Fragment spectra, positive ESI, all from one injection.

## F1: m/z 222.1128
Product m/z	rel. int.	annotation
58.0657	47	C3H8N+
91.0544	16	C7H7+
93.0700	13	C7H9+
101.0599	16	C5H9O2+
119.0493	50	C8H7O+
121.0650	10	C8H9O+
135.0443	14	C8H7O2+ (loss of C4H9NO)
149.0236	9	C8H5O3+ (loss of C4H11N)
155.9751	13
163.0391	8	C9H7O3+ (loss of C3H9N)
165.0549	21	C9H9O3+ (loss of C3H7N)
178.1228	46	C11H16NO+ (loss of CO2)
200.9726	13
222.1128	100	C12H16NO3+ (precursor)
Call: The ion is C12H16NO3+. Retention 8.9 min.

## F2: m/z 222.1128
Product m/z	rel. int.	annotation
58.0657	62	C3H8N+
91.0544	23	C7H7+
93.0700	13	C7H9+
113.9639	30
119.0493	53	C8H7O+
121.0650	12	C8H9O+
135.0442	14	C8H7O2+ (loss of C4H9NO)
141.9589	28
155.9750	14
159.9695	18
165.0549	17	C9H9O3+ (loss of C3H7N)
178.1229	49	C11H16NO+ (loss of CO2)
200.9728	13
222.1128	100	C12H16NO3+ (precursor)
Call: The ion is C12H16NO3+. Retention 8.7 min.

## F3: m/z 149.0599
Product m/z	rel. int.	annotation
82.0141	2
89.9400	4
100.0245	6
105.0337	62	C7H5O+ (loss of C2H4O)
105.9631	2
106.0370	4
107.9506	6
110.0088	3
121.9664	3
125.9612	3
125.9977	2
128.0194	12
130.9666	11
149.0599	100	C9H9O2+ (precursor)
Call: C9H9O2+; most likely C9H8O2 as [M+H]+. No structure assigned. Retention 8.9 min.
Candidates for C9H8O2 [M+H]+, with the chance of each: Cinnamic acid, O=C(O)C=Cc1ccccc1: 0.18 | Vinyl benzoate, C=COC(=O)c1ccccc1: 0.16 | none of these: 0.66

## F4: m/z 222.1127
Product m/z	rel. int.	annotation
58.0657	58	C3H8N+
91.0544	17	C7H7+
93.0701	15	C7H9+
101.0599	14	C5H9O2+
113.9639	15
119.0494	50	C8H7O+
121.0650	12	C8H9O+
135.0442	16	C8H7O2+ (loss of C4H9NO)
141.9589	16
155.9746	11
163.0393	13	C9H7O3+ (loss of C3H9N)
165.0548	22	C9H9O3+ (loss of C3H7N)
178.1229	47	C11H16NO+ (loss of CO2)
222.1128	100	C12H16NO3+ (precursor)
Call: The ion is C12H16NO3+. Retention 9.1 min.

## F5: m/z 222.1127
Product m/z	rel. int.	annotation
58.0657	52	C3H8N+
91.0544	16	C7H7+
93.0700	19	C7H9+
101.0599	16	C5H9O2+
113.9639	16
119.0493	54	C8H7O+
121.0649	13	C8H9O+
141.9588	17
155.9747	9
163.0393	11	C9H7O3+ (loss of C3H9N)
165.0549	22	C9H9O3+ (loss of C3H7N)
178.1229	40	C11H16NO+ (loss of CO2)
200.9725	13
222.1128	100	C12H16NO3+ (precursor)
Call: The ion is C12H16NO3+. Retention 9.3 min.

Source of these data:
Species: Mus musculus
MS platform: Q Exactive
Run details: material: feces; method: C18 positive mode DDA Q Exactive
Study: Maternal Infant Mouse Antibiotics
